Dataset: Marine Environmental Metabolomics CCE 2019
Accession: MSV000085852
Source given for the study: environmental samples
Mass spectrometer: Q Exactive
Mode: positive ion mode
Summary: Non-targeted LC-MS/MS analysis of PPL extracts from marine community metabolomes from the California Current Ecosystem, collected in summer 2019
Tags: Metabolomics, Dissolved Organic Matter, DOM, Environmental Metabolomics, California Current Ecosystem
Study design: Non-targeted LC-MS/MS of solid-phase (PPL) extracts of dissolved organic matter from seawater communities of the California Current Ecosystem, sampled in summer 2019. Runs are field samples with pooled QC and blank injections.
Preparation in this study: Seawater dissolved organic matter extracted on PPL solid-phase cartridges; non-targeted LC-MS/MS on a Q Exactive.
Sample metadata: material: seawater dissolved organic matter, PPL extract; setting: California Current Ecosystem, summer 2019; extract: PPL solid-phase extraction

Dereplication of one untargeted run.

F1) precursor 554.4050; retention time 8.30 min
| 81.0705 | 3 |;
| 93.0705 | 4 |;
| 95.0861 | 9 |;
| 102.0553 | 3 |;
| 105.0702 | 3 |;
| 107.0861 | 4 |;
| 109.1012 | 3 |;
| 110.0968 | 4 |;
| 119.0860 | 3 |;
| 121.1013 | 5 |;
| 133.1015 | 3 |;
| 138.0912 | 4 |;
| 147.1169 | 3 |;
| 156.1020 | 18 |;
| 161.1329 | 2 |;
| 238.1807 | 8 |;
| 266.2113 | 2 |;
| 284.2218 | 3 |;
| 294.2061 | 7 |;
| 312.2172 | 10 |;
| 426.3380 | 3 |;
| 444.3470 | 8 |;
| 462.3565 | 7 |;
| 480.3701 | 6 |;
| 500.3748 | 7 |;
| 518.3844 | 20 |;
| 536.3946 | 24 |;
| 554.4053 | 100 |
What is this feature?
Likely formula C31H55NO7 ([M+H]+, ion C31H56NO7+). Confidence 0.88.
Assigned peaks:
81.0705 C6H9+
93.0705 C7H9+
95.0861 C7H11+
102.0553 C4H8NO2+
105.0702 C8H9+
107.0861 C8H11+
109.1012 C8H13+
110.0968 C7H12N+
119.0860 C9H11+
138.0912 C8H12NO+
147.1169 C11H15+
156.1020 C8H14NO2+
161.1329 C12H17+
238.1807 C14H24NO2+
312.2172 C17H30NO4+
426.3380 C28H44NO2+
480.3701 C28H50NO5+ loss of C3H6O2
500.3748 C31H50NO4+ loss of 3 H2O
518.3844 C31H52NO5+ loss of 2 H2O
536.3946 C31H54NO6+ loss of H2O
554.4053 C31H56NO7+ (precursor)

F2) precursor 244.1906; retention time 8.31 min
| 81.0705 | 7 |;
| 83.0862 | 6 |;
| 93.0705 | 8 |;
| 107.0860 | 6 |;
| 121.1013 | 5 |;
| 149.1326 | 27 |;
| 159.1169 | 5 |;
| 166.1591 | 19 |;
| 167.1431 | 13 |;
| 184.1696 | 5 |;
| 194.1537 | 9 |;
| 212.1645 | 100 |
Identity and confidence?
Likely formula C13H25NO3 ([M+H]+, ion C13H26NO3+). Likely class: Fatty Acyls. Confidence 1.00.
Assigned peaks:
81.0705 C6H9+
83.0862 C6H11+
93.0705 C7H9+
107.0860 C8H11+
149.1326 C11H17+ loss of C2H9NO3
159.1169 C12H15+ loss of CH11NO3
166.1591 C11H20N+ loss of C2H6O3
167.1431 C11H19O+ loss of C2H7NO2
184.1696 C11H22NO+ loss of C2H4O2
194.1537 C12H20NO+ loss of CH6O2
212.1645 C12H22NO2+ loss of CH4O

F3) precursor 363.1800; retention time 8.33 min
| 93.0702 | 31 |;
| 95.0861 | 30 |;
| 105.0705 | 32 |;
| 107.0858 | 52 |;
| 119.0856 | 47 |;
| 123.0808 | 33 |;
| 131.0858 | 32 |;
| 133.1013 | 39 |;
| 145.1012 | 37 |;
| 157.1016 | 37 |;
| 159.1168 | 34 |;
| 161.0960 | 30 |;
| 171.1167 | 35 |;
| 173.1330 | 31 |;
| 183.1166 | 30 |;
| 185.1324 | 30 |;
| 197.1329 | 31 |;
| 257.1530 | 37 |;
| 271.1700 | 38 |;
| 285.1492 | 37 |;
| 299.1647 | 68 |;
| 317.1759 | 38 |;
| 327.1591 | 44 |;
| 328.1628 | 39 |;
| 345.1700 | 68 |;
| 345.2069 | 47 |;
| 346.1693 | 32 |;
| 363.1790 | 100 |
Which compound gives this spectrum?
No confident match or formula.

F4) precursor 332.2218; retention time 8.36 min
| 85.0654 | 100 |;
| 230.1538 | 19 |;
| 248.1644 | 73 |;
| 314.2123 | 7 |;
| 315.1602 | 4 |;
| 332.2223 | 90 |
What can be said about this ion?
Ion formula C20H30NO3+; adduct and structure open. Confidence 1.00.
Assigned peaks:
85.0654 C5H9O+
230.1538 C15H20NO+
248.1644 C15H22NO2+ loss of C5H8O
314.2123 C20H28NO2+ loss of H2O
332.2223 C20H30NO3+ (precursor)

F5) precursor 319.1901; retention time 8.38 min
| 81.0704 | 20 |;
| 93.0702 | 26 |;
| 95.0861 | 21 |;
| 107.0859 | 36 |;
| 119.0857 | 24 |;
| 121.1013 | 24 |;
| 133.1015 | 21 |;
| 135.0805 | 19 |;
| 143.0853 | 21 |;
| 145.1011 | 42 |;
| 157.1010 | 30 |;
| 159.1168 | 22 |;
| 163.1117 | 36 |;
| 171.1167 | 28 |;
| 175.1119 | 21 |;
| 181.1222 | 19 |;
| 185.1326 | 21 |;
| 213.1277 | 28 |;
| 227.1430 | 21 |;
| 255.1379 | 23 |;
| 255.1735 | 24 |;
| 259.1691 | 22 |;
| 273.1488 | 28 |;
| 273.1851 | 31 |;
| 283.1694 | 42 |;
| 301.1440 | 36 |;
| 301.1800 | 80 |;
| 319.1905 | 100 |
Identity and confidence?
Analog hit: parthenolide | C=C1C(=O)OC2C1CCC(C)=CCCC1(C)OC21 | [M+H]+ | delta +70.0419 | +C4H6O. Formula C19H26O4, [M+H]+. The formula is firmer than the structure.
Assigned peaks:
81.0704 C6H9+
93.0702 C7H9+
95.0861 C7H11+
107.0859 C8H11+
119.0857 C9H11+
143.0853 C11H11+
159.1168 C12H15+
163.1117 C11H15O+
171.1167 C13H15+
175.1119 C12H15O+
185.1326 C14H17+
213.1277 C15H17O+
227.1430 C16H19O+ loss of C3H8O3
259.1691 C17H23O2+ loss of C2H4O2
273.1488 C17H21O3+ loss of C2H6O
273.1851 C18H25O2+ loss of CH2O2
283.1694 C19H23O2+ loss of 2 H2O
301.1800 C19H25O3+ loss of H2O
319.1905 C19H27O4+ (precursor)

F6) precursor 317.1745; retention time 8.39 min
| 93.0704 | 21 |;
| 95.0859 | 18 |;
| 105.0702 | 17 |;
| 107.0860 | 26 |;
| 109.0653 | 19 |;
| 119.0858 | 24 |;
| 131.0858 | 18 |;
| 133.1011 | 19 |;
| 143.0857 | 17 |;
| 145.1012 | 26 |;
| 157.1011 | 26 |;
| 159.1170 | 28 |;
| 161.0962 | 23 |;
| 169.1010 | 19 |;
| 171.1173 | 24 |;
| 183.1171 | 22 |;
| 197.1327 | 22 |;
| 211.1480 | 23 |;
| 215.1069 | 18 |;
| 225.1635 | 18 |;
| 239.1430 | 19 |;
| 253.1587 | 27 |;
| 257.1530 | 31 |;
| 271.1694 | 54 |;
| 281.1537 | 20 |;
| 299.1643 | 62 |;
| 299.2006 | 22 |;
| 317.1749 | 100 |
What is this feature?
Ion formula C19H25O4+; adduct and structure open. Confidence 1.00. Co-elutes with F3, which gives this ion as a fragment: possibly formed in the source.
Assigned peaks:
93.0704 C7H9+
95.0859 C7H11+
105.0702 C8H9+
107.0860 C8H11+
109.0653 C7H9O+
119.0858 C9H11+
131.0858 C10H11+
143.0857 C11H11+
159.1170 C12H15+
169.1010 C13H13+
171.1173 C13H15+
183.1171 C14H15+
197.1327 C15H17+
211.1480 C16H19+
215.1069 C14H15O2+
239.1430 C17H19O+ loss of C2H6O3
253.1587 C18H21O+ loss of CH2O2 + H2O
271.1694 C18H23O2+ loss of CH2O2
281.1537 C19H21O2+ loss of 2 H2O
299.1643 C19H23O3+ loss of H2O
317.1749 C19H25O4+ (precursor)

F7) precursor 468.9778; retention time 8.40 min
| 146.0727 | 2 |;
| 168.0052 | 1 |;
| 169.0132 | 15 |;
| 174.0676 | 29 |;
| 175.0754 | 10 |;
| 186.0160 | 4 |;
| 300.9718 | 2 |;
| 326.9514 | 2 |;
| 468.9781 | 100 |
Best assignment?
Not annotated.

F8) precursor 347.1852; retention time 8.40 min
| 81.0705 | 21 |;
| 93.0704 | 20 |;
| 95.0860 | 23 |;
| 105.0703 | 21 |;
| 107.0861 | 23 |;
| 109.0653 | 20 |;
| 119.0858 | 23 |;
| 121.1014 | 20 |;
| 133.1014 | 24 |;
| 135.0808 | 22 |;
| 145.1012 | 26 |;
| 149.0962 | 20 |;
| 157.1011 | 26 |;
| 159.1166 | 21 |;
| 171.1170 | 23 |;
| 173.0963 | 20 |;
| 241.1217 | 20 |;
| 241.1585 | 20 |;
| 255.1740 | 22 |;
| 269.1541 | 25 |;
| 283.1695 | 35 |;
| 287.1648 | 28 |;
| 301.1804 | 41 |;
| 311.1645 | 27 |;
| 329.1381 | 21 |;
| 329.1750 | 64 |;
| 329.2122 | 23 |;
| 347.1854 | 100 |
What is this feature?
Ion formula C20H27O5+; adduct and structure open. Confidence 1.00.
Assigned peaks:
81.0705 C6H9+
93.0704 C7H9+
95.0860 C7H11+
105.0703 C8H9+
107.0861 C8H11+
109.0653 C7H9O+
119.0858 C9H11+
135.0808 C9H11O+
149.0962 C10H13O+
159.1166 C12H15+
171.1170 C13H15+
173.0963 C12H13O+
241.1585 C17H21O+
269.1541 C18H21O2+ loss of C2H6O3
283.1695 C19H23O2+ loss of CH2O2 + H2O
287.1648 C18H23O3+ loss of C2H4O2
301.1804 C19H25O3+ loss of CH2O2
311.1645 C20H23O3+ loss of 2 H2O
329.1750 C20H25O4+ loss of H2O
347.1854 C20H27O5+ (precursor)

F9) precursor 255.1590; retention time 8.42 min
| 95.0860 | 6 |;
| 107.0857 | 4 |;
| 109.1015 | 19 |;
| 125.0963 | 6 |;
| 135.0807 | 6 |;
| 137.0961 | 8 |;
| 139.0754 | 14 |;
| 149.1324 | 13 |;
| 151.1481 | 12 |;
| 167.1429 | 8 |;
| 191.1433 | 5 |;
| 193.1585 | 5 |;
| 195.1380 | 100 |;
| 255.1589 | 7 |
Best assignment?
Ion formula C14H23O4+; adduct and structure open. Confidence 0.99.
Assigned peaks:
95.0860 C7H11+
107.0857 C8H11+
109.1015 C8H13+
125.0963 C8H13O+
135.0807 C9H11O+
137.0961 C9H13O+
139.0754 C8H11O2+
149.1324 C11H17+
151.1481 C11H19+
167.1429 C11H19O+ loss of C3H4O3
191.1433 C13H19O+ loss of CH2O2 + H2O
193.1585 C13H21O+ loss of CH2O3
195.1380 C12H19O2+ loss of C2H4O2
255.1589 C14H23O4+ (precursor)

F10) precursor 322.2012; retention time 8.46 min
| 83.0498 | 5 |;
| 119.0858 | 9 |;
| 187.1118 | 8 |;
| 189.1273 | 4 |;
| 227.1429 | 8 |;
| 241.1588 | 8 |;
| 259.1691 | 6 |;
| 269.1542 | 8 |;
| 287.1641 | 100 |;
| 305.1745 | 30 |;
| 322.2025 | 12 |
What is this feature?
Likely formula C18H24O4 ([M+NH4]+, ion C18H28NO4+). Confidence 0.99.
Chance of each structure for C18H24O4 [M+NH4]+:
14% CC1=CC(=O)C(C)(CCC(=O)O)C2C3CC4CC12CC4(C)O3
13% CC(C=CC1(O)C(C)=C(C2CC2)C(=O)CC1(C)C)=CC(=O)O
6% C=CCC1=C(C)C(O)(C=CC(C)=CC(=O)O)C(C)(C)CC1=O
6% CC12CCC34CC3(CC(=O)O)C(=O)CCC4C1(C)CCC2=O
61% none of these
Assigned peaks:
83.0498 C5H7O+
119.0858 C9H11+
187.1118 C13H15O+
189.1273 C13H17O+
227.1429 C16H19O+ loss of C2H9NO3
241.1588 C17H21O+ loss of CH7NO3
259.1691 C17H23O2+ loss of CH5NO2
269.1542 C18H21O2+ loss of 2 H2O + NH3
287.1641 C18H23O3+ loss of H2O + NH3
322.2025 C18H28NO4+ (precursor)

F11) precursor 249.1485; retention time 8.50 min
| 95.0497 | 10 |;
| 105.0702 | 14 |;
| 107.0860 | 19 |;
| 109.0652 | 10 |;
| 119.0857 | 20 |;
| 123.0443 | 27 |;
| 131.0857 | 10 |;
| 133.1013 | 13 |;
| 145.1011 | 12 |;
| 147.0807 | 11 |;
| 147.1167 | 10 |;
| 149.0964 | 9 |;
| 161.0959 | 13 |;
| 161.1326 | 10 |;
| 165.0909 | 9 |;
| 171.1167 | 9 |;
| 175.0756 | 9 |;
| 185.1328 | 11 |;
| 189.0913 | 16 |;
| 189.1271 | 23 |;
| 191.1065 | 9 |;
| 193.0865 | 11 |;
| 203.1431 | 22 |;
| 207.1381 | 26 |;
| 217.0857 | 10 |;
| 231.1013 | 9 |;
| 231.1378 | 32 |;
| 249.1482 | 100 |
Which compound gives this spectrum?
Ion formula C15H21O3+; adduct and structure open. Confidence 1.00.
Assigned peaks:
95.0497 C6H7O+
105.0702 C8H9+
107.0860 C8H11+
109.0652 C7H9O+
119.0857 C9H11+
123.0443 C7H7O2+
131.0857 C10H11+
147.0807 C10H11O+
147.1167 C11H15+
149.0964 C10H13O+
161.1326 C12H17+ loss of C3H4O3
165.0909 C10H13O2+ loss of C5H8O
171.1167 C13H15+ loss of C2H6O3
175.0756 C11H11O2+ loss of C4H10O
185.1328 C14H17+ loss of CH2O2 + H2O
189.0913 C12H13O2+ loss of C3H8O
189.1271 C13H17O+ loss of C2H4O2
191.1065 C12H15O2+ loss of C3H6O
193.0865 C11H13O3+ loss of C4H8
203.1431 C14H19O+ loss of CH2O2
207.1381 C13H19O2+ loss of C2H2O
231.1378 C15H19O2+ loss of H2O
249.1482 C15H21O3+ (precursor)

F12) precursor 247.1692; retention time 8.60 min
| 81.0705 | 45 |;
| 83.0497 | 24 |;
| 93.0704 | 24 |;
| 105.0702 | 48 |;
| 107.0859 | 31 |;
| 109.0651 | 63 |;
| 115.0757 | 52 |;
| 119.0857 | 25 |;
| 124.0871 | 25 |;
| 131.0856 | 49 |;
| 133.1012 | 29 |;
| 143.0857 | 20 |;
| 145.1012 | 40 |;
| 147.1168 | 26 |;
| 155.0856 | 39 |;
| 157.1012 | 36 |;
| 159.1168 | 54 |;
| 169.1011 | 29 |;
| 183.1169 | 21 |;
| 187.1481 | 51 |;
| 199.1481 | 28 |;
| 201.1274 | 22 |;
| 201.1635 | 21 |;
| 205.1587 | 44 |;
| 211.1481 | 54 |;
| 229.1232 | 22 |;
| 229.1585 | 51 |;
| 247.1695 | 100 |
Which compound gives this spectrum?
Ion formula C16H23O2+; adduct and structure open. Confidence 1.00.
Assigned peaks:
81.0705 C6H9+
83.0497 C5H7O+
93.0704 C7H9+
105.0702 C8H9+
107.0859 C8H11+
109.0651 C7H9O+
115.0757 C6H11O2+
119.0857 C9H11+
131.0856 C10H11+
143.0857 C11H11+
147.1168 C11H15+
159.1168 C12H15+ loss of C4H8O2
169.1011 C13H13+ loss of C3H10O2
183.1169 C14H15+ loss of C2H8O2
187.1481 C14H19+ loss of C2H4O2
199.1481 C15H19+ loss of CH4O2
201.1274 C14H17O+ loss of C2H6O
201.1635 C15H21+ loss of CH2O2
205.1587 C14H21O+ loss of C2H2O
211.1481 C16H19+ loss of 2 H2O
229.1585 C16H21O+ loss of H2O
247.1695 C16H23O2+ (precursor)
